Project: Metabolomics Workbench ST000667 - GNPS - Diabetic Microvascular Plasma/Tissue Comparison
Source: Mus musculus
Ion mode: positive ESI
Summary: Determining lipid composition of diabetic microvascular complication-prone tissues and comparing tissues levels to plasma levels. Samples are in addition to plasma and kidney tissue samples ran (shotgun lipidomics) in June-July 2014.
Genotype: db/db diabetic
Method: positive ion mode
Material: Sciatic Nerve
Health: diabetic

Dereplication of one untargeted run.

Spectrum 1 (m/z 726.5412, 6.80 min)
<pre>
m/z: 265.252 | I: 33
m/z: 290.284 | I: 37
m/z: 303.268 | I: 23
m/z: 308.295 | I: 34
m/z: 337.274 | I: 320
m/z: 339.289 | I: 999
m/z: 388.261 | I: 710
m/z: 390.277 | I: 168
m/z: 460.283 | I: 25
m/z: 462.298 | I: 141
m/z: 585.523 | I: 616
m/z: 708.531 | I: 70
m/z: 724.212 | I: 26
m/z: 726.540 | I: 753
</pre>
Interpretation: C41H77NO7P+; most likely C41H76NO7P as [M+H]+. No structure assigned. Class: Glycerophospholipids. Estimated probability 0.99.
Annotated peaks: 726.540 C41H77NO7P+ precursor; 708.531 C41H75NO6P+ loss of H2O; 585.523 C39H69O3+ loss of C2H8NO4P; 462.298 C23H45NO6P+; 388.261 C20H39NO4P+; 339.289 C21H39O3+; 337.274 C21H37O3+

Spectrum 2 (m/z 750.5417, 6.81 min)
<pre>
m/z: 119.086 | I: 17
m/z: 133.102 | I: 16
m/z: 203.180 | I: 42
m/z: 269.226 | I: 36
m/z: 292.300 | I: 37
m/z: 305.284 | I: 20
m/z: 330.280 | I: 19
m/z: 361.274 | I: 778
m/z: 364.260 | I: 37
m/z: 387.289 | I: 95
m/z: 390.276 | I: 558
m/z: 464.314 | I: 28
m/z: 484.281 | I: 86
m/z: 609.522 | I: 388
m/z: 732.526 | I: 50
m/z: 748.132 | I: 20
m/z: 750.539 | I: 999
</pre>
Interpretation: C43H77NO7P+; most likely C43H76NO7P as [M+H]+. No structure assigned. Class: Glycerophospholipids. Estimated probability 0.99.
Annotated peaks: 750.539 C43H77NO7P+ precursor; 484.281 C25H43NO6P+; 390.276 C20H41NO4P+; 387.289 C25H39O3+; 364.260 C18H39NO4P+; 361.274 C23H37O3+; 292.300 C20H38N+; 269.226 C20H29+; 203.180 C15H23+

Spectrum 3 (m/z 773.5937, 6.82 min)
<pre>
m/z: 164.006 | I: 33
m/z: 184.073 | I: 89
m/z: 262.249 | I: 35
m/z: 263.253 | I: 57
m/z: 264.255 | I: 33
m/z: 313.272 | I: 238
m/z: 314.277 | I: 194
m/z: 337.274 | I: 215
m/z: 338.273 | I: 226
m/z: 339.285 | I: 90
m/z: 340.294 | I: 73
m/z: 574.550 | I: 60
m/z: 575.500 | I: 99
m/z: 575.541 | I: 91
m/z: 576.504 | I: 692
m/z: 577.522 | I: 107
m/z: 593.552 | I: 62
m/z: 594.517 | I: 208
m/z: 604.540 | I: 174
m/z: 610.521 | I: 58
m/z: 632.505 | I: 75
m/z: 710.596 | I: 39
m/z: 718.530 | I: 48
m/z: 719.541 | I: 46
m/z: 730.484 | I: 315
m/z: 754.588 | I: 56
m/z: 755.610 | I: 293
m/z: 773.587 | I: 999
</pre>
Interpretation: Unknown.

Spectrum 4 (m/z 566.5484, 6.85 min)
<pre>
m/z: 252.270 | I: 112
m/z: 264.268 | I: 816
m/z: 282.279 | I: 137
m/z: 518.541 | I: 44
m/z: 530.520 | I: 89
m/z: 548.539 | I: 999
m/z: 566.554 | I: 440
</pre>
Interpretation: Level 3: Cer 18:1;O2/18:0 | C36H71NO3 | [M+H]+.
Annotated peaks: 566.554 C36H72NO3+ precursor; 548.539 C36H70NO2+ loss of H2O; 282.279 C18H36NO+; 264.268 C18H34N+; 252.270 C17H34N+

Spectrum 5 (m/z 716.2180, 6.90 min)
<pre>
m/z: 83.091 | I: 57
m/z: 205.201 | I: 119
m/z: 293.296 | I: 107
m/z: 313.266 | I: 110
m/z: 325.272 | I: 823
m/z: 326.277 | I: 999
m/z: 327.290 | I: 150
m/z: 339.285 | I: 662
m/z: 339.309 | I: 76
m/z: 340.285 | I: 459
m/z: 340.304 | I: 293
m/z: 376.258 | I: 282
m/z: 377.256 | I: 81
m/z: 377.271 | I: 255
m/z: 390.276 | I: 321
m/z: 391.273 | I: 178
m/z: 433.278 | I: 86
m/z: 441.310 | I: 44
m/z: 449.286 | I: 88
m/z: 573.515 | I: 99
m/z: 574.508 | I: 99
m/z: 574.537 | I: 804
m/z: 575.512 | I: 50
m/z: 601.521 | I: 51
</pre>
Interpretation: Unknown.
